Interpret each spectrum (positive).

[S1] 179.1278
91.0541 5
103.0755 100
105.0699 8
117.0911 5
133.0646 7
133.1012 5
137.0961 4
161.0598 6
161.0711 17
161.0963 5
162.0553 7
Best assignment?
Ion C8H19O4+, likely [M+H]+ of C8H18O4; structure open. Confidence 0.95. Eluted at 2.7 min.
Chance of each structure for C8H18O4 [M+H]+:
  2-(2-(2-ethoxyethoxy)ethoxy)ethanol, COCCOCCOCCOC, p=0.13
  3-[3-(2-hydroxyethoxy)propoxy]propan-1-ol, OCCCOCCCOCCO, p=0.04
  none of these, p=0.83
Fragment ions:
  117.0911 C6H13O2+ (C2H6O2 lost)
  103.0755 C5H11O2+ (C3H8O2 lost)
  91.0541 C7H7+ (CH12O4 lost)

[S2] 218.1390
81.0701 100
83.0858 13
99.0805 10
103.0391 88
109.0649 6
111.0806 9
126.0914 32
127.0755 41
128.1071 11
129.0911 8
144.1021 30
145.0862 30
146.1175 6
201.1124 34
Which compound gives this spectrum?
Ion formula C10H20NO4+; adduct and structure open. Confidence 1.00. Eluted at 2.8 min.
Fragment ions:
  201.1124 C10H17O4+ (NH3 lost)
  145.0862 C7H13O3+ (C3H7NO lost)
  129.0911 C7H13O2+ (C3H7NO2 lost)
  127.0755 C7H11O2+ (C3H9NO2 lost)
  111.0806 C7H11O+ (C3H9NO3 lost)
  109.0649 C7H9O+ (C3H11NO3 lost)
  103.0391 C4H7O3+ (C6H13NO lost)
  99.0805 C6H11O+ (C4H9NO3 lost)
  83.0858 C6H11+ (C4H9NO4 lost)
  81.0701 C6H9+ (C4H11NO4 lost)

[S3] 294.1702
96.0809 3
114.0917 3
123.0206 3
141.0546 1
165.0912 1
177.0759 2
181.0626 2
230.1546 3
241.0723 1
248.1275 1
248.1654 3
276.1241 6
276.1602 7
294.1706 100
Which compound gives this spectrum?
Ion formula C16H24NO4+; adduct and structure open. Confidence 0.98. Eluted at 2.8 min.
Fragment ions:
  294.1706 precursor
  276.1602 C16H22NO3+ (H2O lost)
  248.1654 C15H22NO2+ (CH2O2 lost)
  248.1275 C14H18NO3+ (C2H6O lost)
  230.1546 C15H20NO+ (CH2O2 + H2O lost)
  165.0912 C10H13O2+ (C6H11NO2 lost)
  141.0546 C7H9O3+ (C9H15NO lost)
  114.0917 C6H12NO+ (C10H12O3 lost)
  96.0809 C6H10N+ (C10H14O4 lost)

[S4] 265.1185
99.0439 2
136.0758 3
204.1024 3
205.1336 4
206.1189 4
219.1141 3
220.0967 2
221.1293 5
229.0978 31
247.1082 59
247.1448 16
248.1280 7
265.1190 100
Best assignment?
Ion C13H17N2O4+, likely [M+H]+ of C13H16N2O4; structure open. Confidence 0.70. Eluted at 2.8 min.
Fragment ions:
  265.1190 precursor
  247.1082 C13H15N2O3+ (H2O lost)
  229.0978 C13H13N2O2+ (2 H2O lost)
  221.1293 C12H17N2O2+ (CO2 lost)
  220.0967 C12H14NO3+ (CH3NO lost)
  204.1024 C12H14NO2+ (CH3NO2 lost)
  136.0758 C8H10NO+ (C5H7NO3 lost)
  99.0439 C5H7O2+ (C8H10N2O2 lost)

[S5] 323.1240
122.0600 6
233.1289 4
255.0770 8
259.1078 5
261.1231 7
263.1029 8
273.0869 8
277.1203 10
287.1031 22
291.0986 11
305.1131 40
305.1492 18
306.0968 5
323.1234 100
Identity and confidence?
Ion formula C15H19N2O6+; adduct and structure open. Confidence 0.99. Eluted at 2.8 min.
Fragment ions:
  323.1234 precursor
  306.0968 C15H16NO6+ (NH3 lost)
  305.1131 C15H17N2O5+ (H2O lost)
  291.0986 C14H15N2O5+ (CH4O lost)
  287.1031 C15H15N2O4+ (2 H2O lost)
  273.0869 C14H13N2O4+ (CH6O2 lost)
  263.1029 C13H15N2O4+ (C2H4O2 lost)
  261.1231 C14H17N2O3+ (CH2O3 lost)
  259.1078 C14H15N2O3+ (CH2O2 + H2O lost)
  255.0770 C14H11N2O3+ (CH8O3 lost)
  233.1289 C13H17N2O2+ (C2H2O4 lost)
  122.0600 C7H8NO+

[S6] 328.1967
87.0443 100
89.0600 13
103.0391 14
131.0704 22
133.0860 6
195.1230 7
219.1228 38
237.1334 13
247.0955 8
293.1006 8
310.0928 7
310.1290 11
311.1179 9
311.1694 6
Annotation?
Ion C13H30NO8+, likely [M+NH4]+ of C13H26O8; structure open. Confidence 0.96. Eluted at 2.9 min.
Fragment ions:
  311.1694 C13H27O8+ (NH3 lost)
  237.1334 C10H21O6+ (C3H9NO2 lost)
  219.1228 C10H19O5+ (C3H11NO3 lost)
  195.1230 C8H19O5+ (C5H11NO3 lost)
  133.0860 C6H13O3+ (C7H17NO5 lost)
  131.0704 C6H11O3+ (C7H19NO5 lost)
  103.0391 C4H7O3+
  89.0600 C4H9O2+
  87.0443 C4H7O2+

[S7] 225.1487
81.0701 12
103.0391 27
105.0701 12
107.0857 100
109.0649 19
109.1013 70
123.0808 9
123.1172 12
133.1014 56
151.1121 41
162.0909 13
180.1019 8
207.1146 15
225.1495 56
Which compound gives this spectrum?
Ion formula C13H21O3+; adduct and structure open. Confidence 1.00. Eluted at 2.9 min.
Chance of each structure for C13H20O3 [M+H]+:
  Methyl jasmonate, CCC=CCC1C(=O)CCC1CC(=O)OC, p=0.16
  CCOC(=O)C1OC1C1CCC(C)=CC1C, p=0.04
  CC1=CC(C)C(C2OCC(C=O)CO2)CC1, p=0.03
  none of these, p=0.77
Fragment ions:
  225.1495 precursor
  151.1121 C10H15O+ (C3H6O2 lost)
  133.1014 C10H13+ (C3H8O3 lost)
  123.1172 C9H15+ (C4H6O3 lost)
  123.0808 C8H11O+ (C5H10O2 lost)
  109.1013 C8H13+ (C5H8O3 lost)
  109.0649 C7H9O+ (C6H12O2 lost)
  107.0857 C8H11+ (C5H10O3 lost)
  105.0701 C8H9+ (C5H12O3 lost)
  103.0391 C4H7O3+ (C9H14 lost)
  81.0701 C6H9+ (C7H12O3 lost)

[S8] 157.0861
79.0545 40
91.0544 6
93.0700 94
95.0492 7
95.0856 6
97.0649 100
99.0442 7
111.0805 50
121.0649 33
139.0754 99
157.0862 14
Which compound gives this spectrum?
Level 3: related to the [M+H]+ ion of Terrein, CC=CC1=CC(=O)C(O)C1O, with +H2 (+2.0157 Da). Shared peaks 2, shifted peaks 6. So [M+H]+ of C8H12O3. The formula is firmer than the structure. Eluted at 2.9 min.
Fragment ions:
  157.0862 precursor
  139.0754 C8H11O2+ (H2O lost)
  121.0649 C8H9O+ (2 H2O lost)
  111.0805 C7H11O+ (CH2O2 lost)
  97.0649 C6H9O+ (C2H4O2 lost)
  95.0856 C7H11+ (CH2O3 lost)
  95.0492 C6H7O+ (C2H6O2 lost)
  93.0700 C7H9+ (CH2O2 + H2O lost)
  91.0544 C7H7+ (CH6O3 lost)
  79.0545 C6H7+ (C2H6O3 lost)

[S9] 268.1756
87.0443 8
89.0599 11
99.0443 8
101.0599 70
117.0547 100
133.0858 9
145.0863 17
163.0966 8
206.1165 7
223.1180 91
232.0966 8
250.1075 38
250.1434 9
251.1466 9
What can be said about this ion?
Ion C11H26NO6+, likely [M+NH4]+ of C11H22O6; structure open. Confidence 0.95. Eluted at 2.9 min.
Fragment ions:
  223.1180 C9H19O6+ (C2H7N lost)
  163.0966 C7H15O4+ (C4H11NO2 lost)
  145.0863 C7H13O3+ (C4H13NO3 lost)
  133.0858 C6H13O3+ (C5H13NO3 lost)
  117.0547 C5H9O3+ (C6H17NO3 lost)
  101.0599 C5H9O2+ (C6H17NO4 lost)
  99.0443 C5H7O2+ (C6H19NO4 lost)
  89.0599 C4H9O2+ (C7H17NO4 lost)
  87.0443 C4H7O2+ (C7H19NO4 lost)

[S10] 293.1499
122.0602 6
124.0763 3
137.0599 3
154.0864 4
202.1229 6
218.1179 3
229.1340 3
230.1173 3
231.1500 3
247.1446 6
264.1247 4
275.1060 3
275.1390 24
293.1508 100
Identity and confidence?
Ion formula C15H21N2O4+; adduct and structure open. Confidence 0.95. Eluted at 3.0 min.
Chance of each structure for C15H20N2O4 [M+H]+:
  Epiderstatin, CC1CC(C)C(O)=NC1=CC(=O)CC1CC(=O)N=C(O)C1, p=0.30
  Bripiodionen, CC(C)C1OC(=C2C(=O)C(CC(N)=O)N=C2O)C=CC1C, p=0.03
  none of these, p=0.67
Fragment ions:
  293.1508 precursor
  275.1390 C15H19N2O3+ (H2O lost)
  247.1446 C14H19N2O2+ (CH2O2 lost)
  231.1500 C14H19N2O+ (CH2O3 lost)
  230.1173 C14H16NO2+ (CH5NO2 lost)
  229.1340 C14H17N2O+ (CH2O2 + H2O lost)
  218.1179 C13H16NO2+ (C2H5NO2 lost)
  202.1229 C13H16NO+ (C2H5NO3 lost)
  154.0864 C8H12NO2+ (C7H9NO2 lost)
  137.0599 C8H9O2+ (C7H12N2O2 lost)
  124.0763 C7H10NO+ (C8H11NO3 lost)
  122.0602 C7H8NO+ (C8H13NO3 lost)

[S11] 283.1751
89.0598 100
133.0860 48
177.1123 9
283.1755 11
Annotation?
Level 2: Hexaethylene glycol | C12H26O7 | [M+H]+ | OCCOCCOCCOCCOCCOCCO. Eluted at 3.0 min.
Fragment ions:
  283.1755 precursor
  177.1123 C8H17O4+ (C4H10O3 lost)
  133.0860 C6H13O3+ (C6H14O4 lost)
  89.0598 C4H9O2+ (C8H18O5 lost)

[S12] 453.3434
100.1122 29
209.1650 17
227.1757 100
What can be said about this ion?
Ion formula C24H45N4O4+; adduct and structure open. Confidence 0.91. Eluted at 3.0 min.
Fragment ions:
  227.1757 C12H23N2O2+
  209.1650 C12H21N2O+
  100.1122 C6H14N+

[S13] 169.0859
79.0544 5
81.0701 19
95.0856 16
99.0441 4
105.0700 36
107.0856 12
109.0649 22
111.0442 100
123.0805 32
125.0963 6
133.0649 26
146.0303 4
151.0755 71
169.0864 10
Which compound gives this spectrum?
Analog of Terrein (CC=CC1=CC(=O)C(O)C1O); mass difference +14.0157, +CH2. (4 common, 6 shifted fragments) Ion C9H13O3+, neutral C9H12O3. The formula is firmer than the structure. Eluted at 3.0 min.
Fragment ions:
  169.0864 precursor
  151.0755 C9H11O2+ (H2O lost)
  133.0649 C9H9O+ (2 H2O lost)
  123.0805 C8H11O+ (CH2O2 lost)
  111.0442 C6H7O2+ (C3H6O lost)
  109.0649 C7H9O+ (C2H4O2 lost)
  107.0856 C8H11+ (CH2O3 lost)
  105.0700 C8H9+ (CH2O2 + H2O lost)
  95.0856 C7H11+ (C2H2O3 lost)
  81.0701 C6H9+ (C3H4O3 lost)
  79.0544 C6H7+ (C3H6O3 lost)

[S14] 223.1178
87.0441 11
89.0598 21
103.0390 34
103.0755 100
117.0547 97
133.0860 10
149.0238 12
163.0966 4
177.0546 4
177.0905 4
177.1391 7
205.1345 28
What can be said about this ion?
Ion C9H19O6+, likely [M+H]+ of C9H18O6; structure open. Confidence 0.96. Eluted at 3.0 min.
Fragment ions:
  163.0966 C7H15O4+ (C2H4O2 lost)
  133.0860 C6H13O3+ (C3H6O3 lost)
  117.0547 C5H9O3+ (C4H10O3 lost)
  103.0755 C5H11O2+ (C4H8O4 lost)
  103.0390 C4H7O3+ (C5H12O3 lost)
  89.0598 C4H9O2+ (C5H10O4 lost)
  87.0441 C4H7O2+ (C5H12O4 lost)

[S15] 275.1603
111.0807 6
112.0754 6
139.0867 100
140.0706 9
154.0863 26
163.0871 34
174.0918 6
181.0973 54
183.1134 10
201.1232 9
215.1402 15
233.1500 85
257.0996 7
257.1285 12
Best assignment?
Ion formula C12H23N2O5+; adduct and structure open. Confidence 0.95. Eluted at 3.0 min.
Fragment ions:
  233.1500 C10H21N2O4+ (C2H2O lost)
  215.1402 C10H19N2O3+ (C2H4O2 lost)
  201.1232 C9H17N2O3+ (C3H6O2 lost)
  183.1134 C9H15N2O2+ (C3H8O3 lost)
  181.0973 C9H13N2O2+ (C3H10O3 lost)
  174.0918 C11H12NO+ (CH11NO4 lost)
  163.0871 C9H11N2O+ (C3H12O4 lost)
  154.0863 C8H12NO2+ (C4H11NO3 lost)
  140.0706 C7H10NO2+ (C5H13NO3 lost)
  139.0867 C7H11N2O+ (C5H12O4 lost)
  112.0754 C6H10NO+ (C6H13NO4 lost)
  111.0807 C7H11O+ (C5H12N2O4 lost)

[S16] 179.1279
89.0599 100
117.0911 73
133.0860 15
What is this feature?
Ion formula C8H19O4+; adduct and structure open. Confidence 1.00. Eluted at 3.1 min.
Fragment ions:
  133.0860 C6H13O3+ (C2H6O lost)
  117.0911 C6H13O2+ (C2H6O2 lost)
  89.0599 C4H9O2+ (C4H10O2 lost)

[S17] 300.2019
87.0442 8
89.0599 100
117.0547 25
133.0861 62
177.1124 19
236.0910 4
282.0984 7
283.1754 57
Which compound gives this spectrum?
[M+NH4]+ of C12H26O7: Hexaethylene glycol, OCCOCCOCCOCCOCCOCCO. Confidence 0.94. Eluted at 3.1 min.
Chance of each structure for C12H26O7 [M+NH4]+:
  Hexaethylene glycol, OCCOCCOCCOCCOCCOCCO, p=0.94
  none of these, p=0.06
Fragment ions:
  283.1754 C12H27O7+ (NH3 lost)
  133.0861 C6H13O3+ (C6H17NO4 lost)
  117.0547 C5H9O3+ (C7H21NO4 lost)
  89.0599 C4H9O2+
  87.0442 C4H7O2+

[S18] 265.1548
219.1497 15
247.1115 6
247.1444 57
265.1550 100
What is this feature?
Ion formula C14H21N2O3+; adduct and structure open. Confidence 1.00. Eluted at 3.1 min.
Fragment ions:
  265.1550 precursor
  247.1444 C14H19N2O2+ (H2O lost)
  219.1497 C13H19N2O+ (CH2O2 lost)

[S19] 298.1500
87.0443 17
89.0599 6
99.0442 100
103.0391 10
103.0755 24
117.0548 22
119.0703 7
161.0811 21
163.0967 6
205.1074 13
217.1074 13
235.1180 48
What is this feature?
Ion C11H24NO8+, likely [M+NH4]+ of C11H20O8; structure open. Confidence 0.98. Eluted at 3.1 min.
Fragment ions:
  235.1180 C10H19O6+ (CH5NO2 lost)
  217.1074 C10H17O5+ (CH7NO3 lost)
  205.1074 C9H17O5+ (C2H7NO3 lost)
  163.0967 C7H15O4+ (C4H9NO4 lost)
  161.0811 C7H13O4+ (C4H11NO4 lost)
  119.0703 C5H11O3+ (C6H13NO5 lost)
  117.0548 C5H9O3+ (C6H15NO5 lost)
  103.0755 C5H11O2+ (C6H13NO6 lost)
  103.0391 C4H7O3+ (C7H17NO5 lost)
  99.0442 C5H7O2+ (C6H17NO6 lost)
  89.0599 C4H9O2+
  87.0443 C4H7O2+

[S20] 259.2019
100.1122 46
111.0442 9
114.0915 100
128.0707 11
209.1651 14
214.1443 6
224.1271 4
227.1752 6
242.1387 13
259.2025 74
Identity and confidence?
Ion C13H27N2O3+, likely [M+H]+ of C13H26N2O3; structure open. Confidence 0.98. Eluted at 3.1 min.
Fragment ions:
  259.2025 precursor
  227.1752 C12H23N2O2+ (CH4O lost)
  214.1443 C11H20NO3+ (C2H7N lost)
  209.1651 C12H21N2O+ (CH6O2 lost)
  128.0707 C6H10NO2+ (C7H17NO lost)
  114.0915 C6H12NO+ (C7H15NO2 lost)
  111.0442 C6H7O2+ (C7H20N2O lost)
  100.1122 C6H14N+ (C7H13NO3 lost)

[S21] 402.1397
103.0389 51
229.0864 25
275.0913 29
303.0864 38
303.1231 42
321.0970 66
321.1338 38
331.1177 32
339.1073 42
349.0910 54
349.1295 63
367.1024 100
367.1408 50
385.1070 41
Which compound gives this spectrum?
Ion C17H24NO10+, likely [M+NH4]+ of C17H20O10; structure open. Confidence 0.94. Eluted at 3.1 min.
Fragment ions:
  367.1024 C17H19O9+ (H2O + NH3 lost)
  349.0910 C17H17O8+ (2 H2O + NH3 lost)
  339.1073 C16H19O8+ (CH5NO2 lost)
  321.0970 C16H17O7+ (CH7NO3 lost)
  303.0864 C16H15O6+ (CH9NO4 lost)
  275.0913 C15H15O5+ (C2H9NO5 lost)
  229.0864 C14H13O3+ (C3H11NO7 lost)
  103.0389 C4H7O3+

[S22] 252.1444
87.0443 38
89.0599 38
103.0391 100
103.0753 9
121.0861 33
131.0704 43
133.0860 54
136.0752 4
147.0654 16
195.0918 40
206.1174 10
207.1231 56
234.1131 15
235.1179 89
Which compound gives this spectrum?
Ion C10H22NO6+, likely [M+NH4]+ of C10H18O6; structure open. Confidence 0.95. Eluted at 3.2 min.
Chance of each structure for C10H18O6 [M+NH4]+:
  O=C1COCCOCCOCCOCCO1 (in silico), p=0.17
  OCCOC=COC=COCCOCCO, p=0.08
  none of these, p=0.75
Fragment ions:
  235.1179 C10H19O6+ (NH3 lost)
  207.1231 C9H19O5+ (CH3NO lost)
  147.0654 C6H11O4+ (C4H11NO2 lost)
  133.0860 C6H13O3+ (C4H9NO3 lost)
  131.0704 C6H11O3+ (C4H11NO3 lost)
  121.0861 C5H13O3+ (C5H9NO3 lost)
  103.0753 C5H11O2+ (C5H11NO4 lost)
  103.0391 C4H7O3+ (C6H15NO3 lost)
  89.0599 C4H9O2+ (C6H13NO4 lost)
  87.0443 C4H7O2+ (C6H15NO4 lost)

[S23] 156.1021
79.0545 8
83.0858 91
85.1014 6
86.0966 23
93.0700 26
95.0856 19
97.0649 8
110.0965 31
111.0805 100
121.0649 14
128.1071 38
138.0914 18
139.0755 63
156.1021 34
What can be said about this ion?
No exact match. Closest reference: Norepinephrine, NCC(O)c1ccc(O)c(O)c1 ([M+H-H2O]+ 152.0706), shifted by +4.0313 (+H4). (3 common, 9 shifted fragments) That gives C8H14NO2+. The formula is firmer than the structure. Eluted at 3.2 min.
Fragment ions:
  156.1021 precursor
  139.0755 C8H11O2+ (NH3 lost)
  138.0914 C8H12NO+ (H2O lost)
  128.1071 C7H14NO+ (CO lost)
  111.0805 C7H11O+ (CH3NO lost)
  110.0965 C7H12N+ (CH2O2 lost)
  97.0649 C6H9O+ (C2H5NO lost)
  95.0856 C7H11+ (CH3NO2 lost)
  93.0700 C7H9+ (CH5NO2 lost)
  85.1014 C6H13+ (C2HNO2 lost)
  83.0858 C6H11+ (C2H3NO2 lost)
  79.0545 C6H7+ (C2H7NO2 lost)

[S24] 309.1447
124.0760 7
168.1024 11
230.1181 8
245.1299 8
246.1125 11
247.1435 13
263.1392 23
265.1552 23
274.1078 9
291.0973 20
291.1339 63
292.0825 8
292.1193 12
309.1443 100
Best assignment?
Ion formula C15H21N2O5+; adduct and structure open. Confidence 0.99. Eluted at 3.2 min.
Fragment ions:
  309.1443 precursor
  292.1193 C15H18NO5+ (NH3 lost)
  291.1339 C15H19N2O4+ (H2O lost)
  274.1078 C15H16NO4+ (H2O + NH3 lost)
  265.1552 C14H21N2O3+ (CO2 lost)
  263.1392 C14H19N2O3+ (CH2O2 lost)
  247.1435 C14H19N2O2+ (CH2O3 lost)
  246.1125 C14H16NO3+ (CH5NO2 lost)
  230.1181 C14H16NO2+ (CH5NO3 lost)
  168.1024 C9H14NO2+ (C6H7NO3 lost)
  124.0760 C7H10NO+ (C8H11NO4 lost)

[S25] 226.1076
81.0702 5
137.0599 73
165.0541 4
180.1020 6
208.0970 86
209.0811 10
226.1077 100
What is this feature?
Ion formula C11H16NO4+; adduct and structure open. Confidence 1.00. Eluted at 3.2 min.
Fragment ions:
  226.1077 precursor
  209.0811 C11H13O4+ (NH3 lost)
  208.0970 C11H14NO3+ (H2O lost)
  180.1020 C10H14NO2+ (CH2O2 lost)
  165.0541 C9H9O3+ (C2H7NO lost)
  137.0599 C8H9O2+ (C3H7NO2 lost)
  81.0702 C6H9+ (C5H7NO4 lost)

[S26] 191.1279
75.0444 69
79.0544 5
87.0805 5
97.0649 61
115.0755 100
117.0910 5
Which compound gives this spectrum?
Ion formula C9H19O4+; adduct and structure open. Confidence 1.00. Eluted at 3.3 min.
Fragment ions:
  117.0910 C6H13O2+ (C3H6O2 lost)
  115.0755 C6H11O2+ (C3H8O2 lost)
  97.0649 C6H9O+ (C3H10O3 lost)
  87.0805 C5H11O+ (C4H8O3 lost)
  79.0544 C6H7+ (C3H12O4 lost)
  75.0444 C3H7O2+ (C6H12O2 lost)

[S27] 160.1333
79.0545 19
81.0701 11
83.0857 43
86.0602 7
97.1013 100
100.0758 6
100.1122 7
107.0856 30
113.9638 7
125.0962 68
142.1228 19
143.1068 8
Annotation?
Ion formula C8H18NO2+; adduct and structure open. Confidence 1.00. Eluted at 3.3 min.
Fragment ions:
  143.1068 C8H15O2+ (NH3 lost)
  142.1228 C8H16NO+ (H2O lost)
  125.0962 C8H13O+ (H2O + NH3 lost)
  107.0856 C8H11+ (2 H2O + NH3 lost)
  100.1122 C6H14N+ (C2H4O2 lost)
  100.0758 C5H10NO+ (C3H8O lost)
  97.1013 C7H13+ (CH5NO2 lost)
  86.0602 C4H8NO+ (C4H10O lost)
  83.0857 C6H11+ (C2H7NO2 lost)
  81.0701 C6H9+ (C2H9NO2 lost)
  79.0545 C6H7+ (C2H11NO2 lost)

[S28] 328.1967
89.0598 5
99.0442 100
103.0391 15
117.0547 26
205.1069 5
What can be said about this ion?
Ion C13H30NO8+, likely [M+NH4]+ of C13H26O8; structure open. Confidence 0.98. Eluted at 3.3 min.
Fragment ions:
  117.0547 C5H9O3+
  103.0391 C4H7O3+
  99.0442 C5H7O2+
  89.0598 C4H9O2+

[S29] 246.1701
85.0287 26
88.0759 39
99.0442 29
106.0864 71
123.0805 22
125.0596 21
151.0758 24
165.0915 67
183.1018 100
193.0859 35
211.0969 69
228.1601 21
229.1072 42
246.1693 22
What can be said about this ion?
Ion formula C12H24NO4+; adduct and structure open. Confidence 1.00. Eluted at 3.3 min.
Fragment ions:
  246.1693 precursor
  228.1601 C12H22NO3+ (H2O lost)
  183.1018 C10H15O3+ (C2H9NO lost)
  165.0915 C10H13O2+ (C2H11NO2 lost)
  151.0758 C9H11O2+ (C3H13NO2 lost)
  125.0596 C7H9O2+ (C5H15NO2 lost)
  123.0805 C8H11O+ (C4H13NO3 lost)
  99.0442 C5H7O2+ (C7H17NO2 lost)
  85.0287 C4H5O2+ (C8H19NO2 lost)

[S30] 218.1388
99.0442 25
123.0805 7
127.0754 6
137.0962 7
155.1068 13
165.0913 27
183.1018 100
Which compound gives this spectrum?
Ion formula C10H20NO4+; adduct and structure open. Confidence 1.00. Eluted at 3.3 min.
Fragment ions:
  183.1018 C10H15O3+ (H2O + NH3 lost)
  165.0913 C10H13O2+ (2 H2O + NH3 lost)
  155.1068 C9H15O2+ (CH5NO2 lost)
  137.0962 C9H13O+ (CH7NO3 lost)
  127.0754 C7H11O2+ (C3H9NO2 lost)
  123.0805 C8H11O+ (C2H9NO3 lost)
  99.0442 C5H7O2+ (C5H13NO2 lost)

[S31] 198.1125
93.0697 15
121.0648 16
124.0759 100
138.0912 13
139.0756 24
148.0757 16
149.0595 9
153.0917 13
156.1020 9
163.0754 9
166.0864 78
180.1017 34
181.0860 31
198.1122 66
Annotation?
Ion formula C10H16NO3+; adduct and structure open. Confidence 1.00. Eluted at 3.3 min.
Fragment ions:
  198.1122 precursor
  181.0860 C10H13O3+ (NH3 lost)
  180.1017 C10H14NO2+ (H2O lost)
  166.0864 C9H12NO2+ (CH4O lost)
  163.0754 C10H11O2+ (H2O + NH3 lost)
  156.1020 C8H14NO2+ (C2H2O lost)
  153.0917 C9H13O2+ (CH3NO lost)
  149.0595 C9H9O2+ (CH7NO lost)
  148.0757 C9H10NO+ (CH6O2 lost)
  139.0756 C8H11O2+ (C2H5NO lost)
  138.0912 C8H12NO+ (C2H4O2 lost)
  124.0759 C7H10NO+ (C3H6O2 lost)
  121.0648 C8H9O+ (C2H7NO2 lost)
  93.0697 C7H9+ (C3H7NO3 lost)

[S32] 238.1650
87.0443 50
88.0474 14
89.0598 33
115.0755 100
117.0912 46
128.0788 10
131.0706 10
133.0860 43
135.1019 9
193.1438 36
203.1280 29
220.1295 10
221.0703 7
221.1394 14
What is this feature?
Ion C10H24NO5+, likely [M+NH4]+ of C10H20O5; structure open. Confidence 0.94. Eluted at 3.3 min.
Chance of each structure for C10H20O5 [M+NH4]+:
  4-[2-[2-(2-hydroxyethoxy)ethoxy]ethoxy]butan-2-one, CC(=O)CCOCCOCCOCCO, p=0.41
  2-[2-[2-(2-ethenoxyethoxy)ethoxy]ethoxy]ethanol, C=COCCOCCOCCOCCO, p=0.13
  none of these, p=0.46
Fragment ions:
  221.1394 C10H21O5+ (NH3 lost)
  203.1280 C10H19O4+ (H2O + NH3 lost)
  193.1438 C9H21O4+ (CH3NO lost)
  135.1019 C6H15O3+ (C4H9NO2 lost)
  133.0860 C6H13O3+ (C4H11NO2 lost)
  117.0912 C6H13O2+ (C4H11NO3 lost)
  115.0755 C6H11O2+ (C4H13NO3 lost)
  89.0598 C4H9O2+ (C6H15NO3 lost)
  87.0443 C4H7O2+ (C6H17NO3 lost)

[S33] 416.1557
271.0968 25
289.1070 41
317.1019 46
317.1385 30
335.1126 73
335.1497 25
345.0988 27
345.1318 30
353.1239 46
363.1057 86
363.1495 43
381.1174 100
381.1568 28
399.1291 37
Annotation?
Ion C18H26NO10+, likely [M+NH4]+ of C18H22O10; structure open. Confidence 0.97. Eluted at 3.3 min.
Fragment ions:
  399.1291 C18H23O10+ (NH3 lost)
  381.1174 C18H21O9+ (H2O + NH3 lost)
  353.1239 C17H21O8+ (CH5NO2 lost)
  335.1126 C17H19O7+ (CH7NO3 lost)
  317.1019 C17H17O6+ (CH9NO4 lost)
  289.1070 C16H17O5+ (C2H9NO5 lost)
  271.0968 C16H15O4+ (C2H11NO6 lost)

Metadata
Source given for the study: environmental samples
MS platform: Q Exactive
Setting: coral reef
Material: reef water dissolved organic matter
Project: Moorea2021 Diel PearlJam Recharge
